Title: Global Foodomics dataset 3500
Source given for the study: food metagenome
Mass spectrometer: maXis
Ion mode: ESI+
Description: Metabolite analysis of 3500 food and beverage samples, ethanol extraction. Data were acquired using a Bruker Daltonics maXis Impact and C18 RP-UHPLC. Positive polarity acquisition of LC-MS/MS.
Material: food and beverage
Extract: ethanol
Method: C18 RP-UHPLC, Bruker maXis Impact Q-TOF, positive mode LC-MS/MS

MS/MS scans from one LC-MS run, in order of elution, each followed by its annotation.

{"Id": "F1", "PrecursorCharge": "1+", "ParentMz": 294.0907, "RtSec": 105, "masses": [91.0545, 92.0581, 116.0172, 191.0641, 192.0659, 193.0590, 248.0845, 294.0906], "heights": [999, 90, 17, 788, 78, 35, 13, 187], "ion": ["C7H7+", "", "", "C10H11N2S+", "", "", "", "C13H16N3O3S+ (precursor)"]}
Interpretation: Ion C13H16N3O3S+, likely [M+H]+ of C13H15N3O3S; structure open.

{"Id": "F2", "PrecursorCharge": "1+", "ParentMz": 192.1020, "RtSec": 164, "masses": [106.0641, 107.0734, 108.0807, 134.0596, 135.0418, 149.0836, 150.0922, 151.0956, 174.0925, 192.1025], "heights": [52, 180, 195, 351, 46, 352, 631, 62, 62, 999], "ion": ["", "C7H9N+•", "C7H10N+", "C8H8NO+", "", "C9H11NO+•", "C9H12NO+", "", "C11H12NO+", "C11H14NO2+ (precursor)"]}
Interpretation: The ion is C11H14NO2+.

{"Id": "F3", "PrecursorCharge": "1+", "ParentMz": 275.1024, "RtSec": 199, "masses": [115.0547, 130.0645, 142.0656, 170.0598, 171.0643, 202.0878], "heights": [46, 37, 105, 999, 170, 56], "ion": ["C9H7+", "", "C10H8N+", "C11H8NO+", "", ""]}
Interpretation: Ion C14H15N2O4+, likely [M+H]+ of C14H14N2O4; structure open.
Ranked candidates for C14H14N2O4 [M+H]+: COC(=O)C1NC(C(=O)O)Cc2c1[nH]c1ccccc21 (in silico), p=0.19 | none of these, p=0.81

{"Id": "F4", "PrecursorCharge": "1+", "ParentMz": 147.0442, "RtSec": 206, "masses": [65.0400, 75.0242, 91.0545, 92.0585, 118.0420, 119.0491, 120.0536, 121.0382, 129.0456, 147.0441], "heights": [111, 23, 999, 61, 38, 418, 47, 36, 83, 80], "ion": ["", "", "C7H7+", "", "", "C8H7O+", "", "", "", "C9H7O2+ (precursor)"]}
Interpretation: The ion is C9H7O2+.

{"Id": "F5", "PrecursorCharge": "1+", "ParentMz": 503.1921, "RtSec": 227, "masses": [137.0599, 161.0600, 175.0759, 187.0759, 199.0751, 251.1066, 279.1021, 291.1022, 311.1286, 323.1285], "heights": [999, 200, 315, 150, 120, 342, 352, 186, 399, 119], "ion": ["C8H9O2+", "C10H9O2+", "C11H11O2+", "C12H11O2+", "C13H11O2+", "C17H15O2+", "C18H15O3+", "C19H15O3+", "C19H19O4+", "C20H19O4+"]}
Interpretation: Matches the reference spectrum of Dehydrodiconiferyl alcohol 4-O-beta-D-glucopyranoside. Formula C26H32O11, ion [M+H-H2O]+, structure COc1cc(C2Oc3c(OC)cc(C=CCO)cc3C2CO)ccc1OC1OC(CO)C(O)C(O)C1O. A positional isomer or stereoisomer could give the same spectrum.

{"Id": "F6", "PrecursorCharge": "1+", "ParentMz": 307.1028, "RtSec": 230, "masses": [85.0292, 97.0274, 99.0445, 103.0388, 109.0272, 121.0291, 127.0394, 139.0389, 145.0477, 305.0569], "heights": [193, 70, 467, 480, 126, 123, 999, 119, 185, 89], "ion": ["C4H5O2+", "", "C5H7O2+", "C4H7O3+", "", "C7H5O2+", "C6H7O3+", "C7H7O3+", "", ""]}
Interpretation: The ion is C12H19O9+.
Ranked candidates: CC(O)(CC(=O)O)CC(=O)OCC1OC(O)C(O)C(O)C1O as [M+H-H2O]+, p=0.30 | OCC1=CC(O)C(O)C(OC2C(CO)OC(O)C(O)C2O)O1 as [M+H-H2O]+, p=0.04 | CC(=O)OCC1OC(OC2COC(=O)C2)C(O)C(O)C1O as [M+H]+ (in silico), p=0.04 | none of these, p=0.62

{"Id": "F7", "PrecursorCharge": "1+", "ParentMz": 400.1003, "RtSec": 234, "masses": [84.0448, 91.0544, 122.0266, 130.0507, 142.0322, 171.0759, 184.0255, 188.0389, 217.0821, 254.0304], "heights": [244, 999, 707, 993, 400, 620, 387, 379, 421, 694], "ion": ["C4H6NO+", "C7H7+", "C3H8NO2S+", "C5H8NO3+", "C6H8NOS+", "C7H11N2O3+", "C8H10NS2+", "", "C8H13N2O5+", "C11H12NO2S2+"]}
Interpretation: Ion C16H22N3O5S2+, likely [M+H]+ of C16H21N3O5S2; structure open.

{"Id": "F8", "PrecursorCharge": "1+", "ParentMz": 1101.1995, "RtSec": 236, "masses": [127.0390, 145.0498, 159.0292, 231.0505, 303.0503, 304.0534, 305.0553, 551.1033, 552.1064, 553.1091], "heights": [45, 38, 26, 36, 999, 152, 22, 198, 51, 12], "ion": ["C6H7O3+", "", "", "", "C15H11O7+", "", "", "", "", ""]}
Interpretation: The ion is C48H45O30+. Class: Flavonoids.
Ranked candidates for C24H22O15 [2M+H]+: Quercetin 3-O-malonylglucoside, O=C(O)CC(=O)OCC1OC(Oc2c(-c3ccc(O)c(O)c3)oc3cc(O)cc(O)c3c2=O)C(O)C(O)C1O, p=0.30 | none of these, p=0.70

{"Id": "F9", "PrecursorCharge": "1+", "ParentMz": 393.1157, "RtSec": 238, "masses": [183.1434, 271.0379, 307.1157, 323.0740, 341.0932, 349.1254, 350.1314, 351.1285, 391.2386, 393.1169], "heights": [39, 69, 206, 49, 51, 751, 128, 61, 44, 999], "ion": ["", "", "C14H20NaO6+", "C13H16NaO8+", "", "C16H22NaO7+", "", "", "", "C17H22NaO9+ (precursor)"]}
Interpretation: Ion C17H22NaO9+, likely [M+Na]+ of C17H22O9; structure open.
Ranked candidates for C17H22O9 [M+Na]+: O=C(O)CC(=O)OCC1OC(OCCc2ccccc2)C(O)C(O)C1O (in silico), p=0.16 | none of these, p=0.84

{"Id": "F10", "PrecursorCharge": "1+", "ParentMz": 665.2814, "RtSec": 243, "masses": [166.0862, 297.1236, 299.1391, 315.1349, 325.1194, 337.1183, 464.2187, 465.2220, 490.1974, 647.2727], "heights": [306, 145, 410, 441, 137, 303, 999, 318, 367, 122], "ion": ["C9H12NO2+", "C17H17N2O3+", "C17H19N2O3+", "C17H19N2O4+", "C18H17N2O4+", "C19H17N2O4+", "C26H30N3O5+", "", "C27H28N3O6+", "C34H39N4O9+"]}
Interpretation: The ion is C34H41N4O10+. Class: Tetrapyrroles and derivatives.

{"Id": "F11", "PrecursorCharge": "1+", "ParentMz": 499.2157, "RtSec": 244, "masses": [283.0784, 345.0801, 347.0971, 355.1712, 437.2139, 438.2172, 439.1975, 481.2022, 482.2091, 499.2151], "heights": [18, 87, 61, 60, 166, 44, 43, 101, 39, 999], "ion": ["C11H16NaO7+", "C12H18NaO10+", "C14H19O10+", "", "C21H34NaO8+", "", "C22H31O9+", "", "", "C22H36NaO11+ (precursor)"]}
Interpretation: Ion C22H36NaO11+, likely [M+Na]+ of C22H36O11; structure open.
Ranked candidates for C22H36O11 [M+Na]+: CC(O)(CC(=O)O)CC(=O)OCC1OC(OC2CC3C(O)CC2(C)C3(C)C)C(O)C(O)C1O, p=0.20 | none of these, p=0.80

{"Id": "F12", "PrecursorCharge": "1+", "ParentMz": 1069.2112, "RtSec": 251, "masses": [127.0385, 145.0495, 159.0284, 231.0498, 287.0550, 288.0588, 289.0611, 535.1090, 536.1117], "heights": [39, 41, 18, 33, 999, 145, 29, 110, 41], "ion": ["", "C6H9O4+", "", "", "C15H11O6+", "", "", "", ""]}
Interpretation: The ion is C48H45O28+.

{"Id": "F13", "PrecursorCharge": "1+", "ParentMz": 492.2016, "RtSec": 252, "masses": [149.0960, 162.0224, 167.1070, 179.0494, 185.1183, 217.0890, 233.0593, 242.1211, 345.1488, 417.1673], "heights": [431, 434, 999, 642, 265, 154, 250, 451, 262, 177], "ion": ["C10H13O+", "C5H8NO3S+", "C10H15O2+", "", "C10H17O3+", "", "", "C12H20NO2S+", "C15H25N2O5S+", ""]}
Interpretation: Ion C20H34N3O9S+, likely [M+H]+ of C20H33N3O9S; structure open. Class: Carboxylic acids and derivatives.

{"Id": "F14", "PrecursorCharge": "1+", "ParentMz": 587.1003, "RtSec": 254, "masses": [137.0608, 271.0408, 317.0654, 318.0688, 338.0398, 339.0466, 391.0341, 409.0452, 543.1121, 587.1000], "heights": [135, 170, 743, 117, 312, 596, 165, 265, 298, 999], "ion": ["C8H9O2+", "", "C16H13O7+", "", "C16H11NaO7+•", "C16H12NaO7+", "", "", "C24H24NaO13+", "C25H24NaO15+ (precursor)"]}
Interpretation: Ion C25H24NaO15+, likely [M+Na]+ of C25H24O15; structure open. Class: Flavonoids.
Ranked candidates for C25H24O15 [M+Na]+: Isorhamnetin 3-(6''-malonylglucoside), COc1cc(-c2oc3cc(O)cc(O)c3c(=O)c2OC2OC(COC(=O)CC(=O)O)C(O)C(O)C2O)ccc1O, p=0.24 | COc1cc(O)c2c(=O)c(OC3OC(COC(=O)CC(=O)O)C(O)C(O)C3O)c(-c3ccc(O)c(O)c3)oc2c1 (in silico), p=0.12 | none of these, p=0.64

{"Id": "F15", "PrecursorCharge": "1+", "ParentMz": 317.0660, "RtSec": 254, "masses": [105.0332, 149.0603, 153.0213, 245.0455, 273.0385, 274.0464, 285.0387, 302.0424, 303.0454, 317.0668], "heights": [141, 395, 161, 76, 82, 199, 130, 610, 97, 999], "ion": ["C7H5O+", "C9H9O2+", "", "C13H9O5+", "", "C14H10O6+•", "C15H9O6+", "C15H10O7+•", "", "C16H13O7+ (precursor)"]}
Interpretation: The ion is C16H13O7+. Co-elutes with F14, which gives this ion as a fragment: possibly formed in the source.

{"Id": "F16", "PrecursorCharge": "1+", "ParentMz": 212.0744, "RtSec": 257, "masses": [91.0546, 92.0587, 94.0659, 105.0439, 109.0111, 110.0140, 111.0062, 123.0261, 137.0077, 138.0374], "heights": [893, 45, 20, 12, 999, 68, 48, 105, 13, 144], "ion": ["C7H7+", "", "", "", "C6H5S+", "", "", "C7H7S+", "", "C7H8NS+"]}
Interpretation: Ion C10H14NO2S+, likely [M+H]+ of C10H13NO2S; structure open.

{"Id": "F17", "PrecursorCharge": "1+", "ParentMz": 463.1580, "RtSec": 260, "masses": [117.0700, 283.0802, 335.0815, 345.0793, 347.0912, 353.0913, 395.0997, 401.1566, 403.1367, 463.1566], "heights": [281, 46, 48, 204, 45, 115, 53, 179, 49, 999], "ion": ["C9H9+", "C11H16NaO7+", "", "C12H18NaO10+", "", "", "", "C20H26NaO7+", "C19H24NaO8+", "C21H28NaO10+ (precursor)"]}
Interpretation: Ion C21H28NaO10+, likely [M+Na]+ of C21H28O10; structure open.
Ranked candidates for C21H28O10 [M+Na]+: Longumoside B, CC(CC(=O)O)(CC(=O)O)OCC1OC(OCC=Cc2ccccc2)C(O)C(O)C1O, p=0.19 | CC(O)(CC(=O)O)CC(=O)OCC1OC(OCC=Cc2ccccc2)C(O)C(O)C1O (in silico), p=0.14 | none of these, p=0.67

{"Id": "F18", "PrecursorCharge": "1+", "ParentMz": 479.1892, "RtSec": 261, "masses": [117.0711, 127.0374, 145.0491, 231.1361, 289.0519, 393.1905, 394.1935, 435.1984, 436.2056, 479.1890], "heights": [131, 198, 153, 244, 201, 284, 134, 999, 285, 954], "ion": ["", "C4H8NaO3+", "C6H9O4+", "C13H20NaO2+", "", "", "", "C21H32NaO8+", "", "C22H32NaO10+ (precursor)"]}
Interpretation: Ion C22H32NaO10+, likely [M+Na]+ of C22H32O10; structure open.
Ranked candidates for C22H32O10 [M+Na]+: CC1=CC(=O)CC(C)(C)C1C=CC(C)OC1OC(COC(=O)CC(=O)O)C(O)C(O)C1O (in silico), p=0.21 | none of these, p=0.79

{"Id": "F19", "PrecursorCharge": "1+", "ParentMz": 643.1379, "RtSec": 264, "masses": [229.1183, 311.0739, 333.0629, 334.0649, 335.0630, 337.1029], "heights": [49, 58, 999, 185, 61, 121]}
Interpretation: The ion is C24H28N8NaO8S2+.

{"Id": "F20", "PrecursorCharge": "1+", "ParentMz": 461.2670, "RtSec": 423, "masses": [95.0861, 98.9842, 107.0854, 109.1016, 121.1012, 127.0155, 135.1169, 155.0105, 335.2586, 336.2616], "heights": [88, 108, 64, 66, 69, 130, 68, 85, 999, 245], "ion": ["C7H11+", "H4O4P+", "C8H11+", "C8H13+", "C9H13+", "C2H8O4P+", "C10H15+", "C3H8O5P+", "C21H35O3+", ""]}
Interpretation: Ion C23H42O7P+, likely [M+H]+ of C23H41O7P; structure open.
Ranked candidates for C23H41O7P [M+H]+: CCC=CCC=CCC=CCCCCCCCC(=O)OCC(O)COP(=O)(O)OCC, p=0.44 | CCC=CCC=CCC=CCCCCCCCC(=O)OC(CO)COP(=O)(O)OCC (in silico), p=0.04 | none of these, p=0.52

{"Id": "F21", "PrecursorCharge": "1+", "ParentMz": 483.2483, "RtSec": 423, "masses": [95.0850, 121.1017, 148.9977, 218.9962, 335.1930, 335.2580, 336.2633, 339.2898, 357.2390, 483.2479], "heights": [105, 103, 999, 83, 98, 680, 201, 83, 77, 364], "ion": ["C7H11+", "C9H13+", "C2H7NaO4P+", "", "", "C21H35O3+", "", "C21H39O3+", "", "C23H41NaO7P+ (precursor)"]}
Interpretation: Ion C23H41NaO7P+, likely [M+Na]+ of C23H41O7P; structure open.
Ranked candidates for C23H41O7P [M+Na]+: CCC=CCC=CCC=CCCCCCCCC(=O)OCC(O)COP(=O)(O)OCC, p=0.43 | CCC=CCC=CCC=CCCCCCCCC(=O)OC(CO)COP(=O)(O)OCC (in silico), p=0.03 | none of these, p=0.54

{"Id": "F22", "PrecursorCharge": "1+", "ParentMz": 443.2562, "RtSec": 424, "masses": [81.0720, 98.9842, 107.0874, 116.9936, 121.1024, 127.0171, 155.0105, 183.0428, 184.0404, 261.2195], "heights": [35, 259, 55, 45, 36, 48, 999, 450, 34, 40], "ion": ["", "H4O4P+", "", "", "", "", "C3H8O5P+", "C5H12O5P+", "", ""]}
Interpretation: The ion is C23H40O6P+. This ion alone may not settle the call.

{"Id": "F23", "PrecursorCharge": "1+", "ParentMz": 270.3159, "RtSec": 470, "masses": [71.0862, 85.1018, 154.9413, 270.3164], "heights": [57, 103, 22, 999], "ion": ["C5H11+", "C6H13+", "", "C18H40N+ (precursor)"]}
Interpretation: The ion is C18H40N+.

{"Id": "F24", "PrecursorCharge": "1+", "ParentMz": 421.2717, "RtSec": 470, "masses": [98.9855, 116.9960, 127.0133, 155.0105, 156.0151, 173.0175, 183.0426, 184.0417], "heights": [214, 34, 24, 999, 60, 23, 572, 43], "ion": ["", "", "", "C3H8O5P+", "", "", "C5H12O5P+", ""]}
Interpretation: The ion is C21H42O6P+. This ion alone may not settle the call.

{"Id": "F25", "PrecursorCharge": "1+", "ParentMz": 465.2974, "RtSec": 479, "masses": [95.0877, 98.9837, 121.1022, 127.0155, 135.1171, 155.0096, 183.0422, 337.2734, 339.2903, 340.2947], "heights": [71, 104, 66, 147, 88, 81, 174, 160, 999, 303], "ion": ["", "H4O4P+", "C9H13+", "C2H8O4P+", "C10H15+", "C3H8O5P+", "C5H12O5P+", "C21H37O3+", "C21H39O3+", ""]}
Interpretation: Ion C23H46O7P+, likely [M+H]+ of C23H45O7P; structure open.
Ranked candidates for C23H45O7P [M+H]+: CCCCCCCCC=CCCCCCCCC(=O)OCC(O)COP(=O)(O)OCC, p=0.48 | CCCCCCCCC=CCCCCCCCC(=O)OCC(O)COP(=O)(OC)OC, p=0.19 | none of these, p=0.33

{"Id": "F26", "PrecursorCharge": "1+", "ParentMz": 487.2797, "RtSec": 481, "masses": [109.0987, 121.1026, 148.9999, 167.0059, 339.2909, 340.2921, 485.2695, 487.2725], "heights": [164, 125, 999, 135, 914, 255, 187, 427], "ion": ["", "", "", "", "C21H39O3+", "", "", ""]}
Interpretation: Ion C23H45NaO7P+, likely [M+Na]+ of C23H45O7P; structure open.
Ranked candidates for C23H45O7P [M+Na]+: CCCCCCCCC=CCCCCCCCC(=O)OCC(O)COP(=O)(O)OCC, p=0.45 | CCCCCCCCC=CCCCCCCCC(=O)OCC(O)COP(=O)(OC)OC, p=0.25 | none of these, p=0.30

{"Id": "F27", "PrecursorCharge": "1+", "ParentMz": 519.3079, "RtSec": 483, "masses": [127.0154, 165.1284, 221.1907, 319.2638, 320.2636, 337.2751, 349.2734, 375.2903, 393.3006, 394.3042], "heights": [288, 228, 177, 868, 200, 311, 162, 131, 999, 172], "ion": ["C2H8O4P+", "C11H17O+", "C15H25O+", "C21H35O2+", "", "C21H37O3+", "C22H37O3+", "C24H39O3+", "C24H41O4+", ""]}
Interpretation: Ion C26H48O8P+, likely [M+H]+ of C26H47O8P; structure open.
Ranked candidates for C26H47O8P [M+H]+: CCCCCc1cc(C)c(CCCCCCCCCCC(=O)OCC(O)COP(=O)(O)OCC)o1 (in silico), p=0.19 | CCCCCc1cc(C)c(CCCCCCCCCCC(=O)OC(CO)COP(=O)(O)OCC)o1 (in silico), p=0.03 | none of these, p=0.78

{"Id": "F28", "PrecursorCharge": "1+", "ParentMz": 601.4257, "RtSec": 503, "masses": [119.0851, 121.1003, 133.1024, 145.1012, 157.1008, 165.0904, 167.1071, 211.1494, 221.1541, 233.1541], "heights": [569, 561, 786, 725, 863, 580, 999, 542, 881, 692], "ion": ["C9H11+", "", "", "C11H13+", "C12H13+", "C10H13O2+", "C10H15O2+", "C16H19+", "C14H21O2+", "C15H21O2+"]}
Interpretation: The ion is C40H57O4+. Class: Prenol lipids.

{"Id": "F29", "PrecursorCharge": "1+", "ParentMz": 585.4487, "RtSec": 551, "masses": [121.1010, 135.1167, 147.1169, 149.1339, 173.1328, 261.2198, 307.2267, 335.2575, 567.4422, 585.4508], "heights": [116, 136, 138, 143, 116, 141, 225, 235, 185, 999], "ion": ["C9H13+", "C10H15+", "C11H15+", "", "C13H17+", "", "C19H31O3+", "C21H35O3+", "C37H59O4+", "C37H61O5+ (precursor)"]}
Interpretation: Ion formula probably C37H61O5+.

{"Id": "F30", "PrecursorCharge": "1+", "ParentMz": 585.4293, "RtSec": 565, "masses": [119.0857, 133.1015, 145.1013, 157.1012, 159.1171, 165.0912, 221.1540, 352.2400, 504.3606, 505.3640], "heights": [455, 413, 640, 421, 466, 370, 621, 585, 999, 399], "ion": ["C9H11+", "C10H13+", "C11H13+", "C12H13+", "C12H15+", "C10H13O2+", "C14H21O2+", "C24H32O2+•", "C34H48O3+•", ""]}
Interpretation: Ion formula probably C40H57O3+.
Ranked candidates for C40H56O3 [M+H]+: Antheraxanthin, CC(C=CC=C(C)C=CC1=C(C)CC(O)CC1(C)C)=CC=CC=C(C)C=CC=C(C)C=CC12OC1(C)CC(O)CC2(C)C, p=0.14 | capsanthin, CC(C=CC=C(C)C=CC(=O)C1(C)CC(O)CC1(C)C)=CC=CC=C(C)C=CC=C(C)C=CC1=C(C)CC(O)CC1(C)C, p=0.08 | Flavoxanthin, CC(C=CC=C(C)C=CC1C(C)=CC(O)CC1(C)C)=CC=CC=C(C)C=CC=C(C)C1C=C2C(C)(C)CC(O)CC2(C)O1, p=0.04 | none of these, p=0.74

{"Id": "F31", "PrecursorCharge": "1+", "ParentMz": 312.3267, "RtSec": 565, "masses": [71.0508, 88.0763, 149.0602, 312.3268], "heights": [10, 126, 10, 999], "ion": ["", "C4H10NO+", "", "C20H42NO+ (precursor)"]}
Interpretation: The ion is C20H42NO+.

{"Id": "F32", "PrecursorCharge": "1+", "ParentMz": 732.5616, "RtSec": 582, "masses": [262.2535, 263.2390, 280.2640, 298.2743, 534.4890, 552.4991, 553.5023, 570.5106, 571.5132, 595.4731], "heights": [248, 81, 346, 205, 194, 999, 379, 447, 176, 140], "ion": ["C18H32N+", "", "C18H34NO+", "C18H36NO2+", "C34H64NO3+", "C34H66NO4+", "", "C34H68NO5+", "", ""]}
Interpretation: Ion C40H78NO10+, likely [M+H]+ of C40H77NO10; structure open.

{"Id": "F33", "PrecursorCharge": "1+", "ParentMz": 338.3425, "RtSec": 585, "masses": [83.0857, 97.0653, 97.1017, 100.0758, 114.0921, 121.1006, 135.1171, 149.1332, 321.3171, 338.3424], "heights": [660, 500, 755, 532, 685, 574, 999, 761, 529, 969], "ion": ["C6H11+", "C6H9O+", "C7H13+", "C5H10NO+", "C6H12NO+", "C9H13+", "C10H15+", "C11H17+", "", "C22H44NO+ (precursor)"]}
Interpretation: FA 22:1 amide, C22H43NO, [M+H]+ (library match).

{"Id": "F34", "PrecursorCharge": "1+", "ParentMz": 585.4501, "RtSec": 586, "masses": [121.1012, 133.1010, 135.1158, 145.1009, 149.1324, 159.1174, 307.2269, 335.2579, 567.4409, 585.4511], "heights": [115, 127, 151, 119, 116, 110, 186, 199, 180, 999], "ion": ["C9H13+", "C10H13+", "", "C11H13+", "C11H17+", "C12H15+", "C19H31O3+", "C21H35O3+", "C37H59O4+", "C37H61O5+ (precursor)"]}
Interpretation: Ion formula probably C37H61O5+.

{"Id": "F35", "PrecursorCharge": "1+", "ParentMz": 716.5641, "RtSec": 592, "masses": [262.2530, 280.2632, 298.2750, 316.2852, 518.4944, 536.5039, 537.5082, 554.5158, 555.5184, 575.5037], "heights": [211, 262, 305, 203, 137, 999, 384, 508, 251, 187], "ion": ["C18H32N+", "C18H34NO+", "C18H36NO2+", "C18H38NO3+", "C34H64NO2+", "C34H66NO3+", "", "C34H68NO4+", "", "C37H67O4+"]}
Interpretation: Ion C40H78NO9+, likely [M+H]+ of C40H77NO9; structure open.

{"Id": "F36", "PrecursorCharge": "1+", "ParentMz": 340.3577, "RtSec": 602, "masses": [88.0764, 89.0805, 338.3430, 340.3576], "heights": [126, 16, 49, 999], "ion": ["C4H10NO+", "", "", "C22H46NO+ (precursor)"]}
Interpretation: The ion is C22H46NO+.
Ranked candidates for C22H45NO [M+H]+: Docosanamide, CCCCCCCCCCCCCCCCCCCCCC(N)=O, p=0.11 | none of these, p=0.89

{"Id": "F37", "PrecursorCharge": "1+", "ParentMz": 572.5255, "RtSec": 639, "masses": [252.2682, 264.2691, 265.2549, 282.2797, 283.2828, 300.2901, 301.2923, 536.5048, 554.5146, 555.5186], "heights": [110, 420, 174, 999, 211, 450, 96, 207, 704, 287], "ion": ["C17H34N+", "C18H34N+", "", "C18H36NO+", "", "C18H38NO2+", "", "C34H66NO3+", "C34H68NO4+", ""]}
Interpretation: Ion C34H70NO5+, likely [M+H]+ of C34H69NO5; structure open.

{"Id": "F38", "PrecursorCharge": "1+", "ParentMz": 483.4318, "RtSec": 642, "masses": [143.0722, 144.0809, 145.0848, 161.1066, 340.3528, 466.4062, 467.4104, 480.5522, 481.5539, 483.4305], "heights": [21, 999, 107, 35, 13, 34, 20, 216, 129, 14], "ion": ["", "C10H10N+", "", "C10H13N2+", "", "C32H52NO+", "", "", "", "C32H55N2O+ (precursor)"]}
Interpretation: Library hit: Tryptamide 482.4; C32H54N2O; [M+H]+; CCCCCCCCCCCCCCCCCCCCCC(=O)NCCc1c[nH]c2ccccc12. The spectrum does not place double bonds or branches.
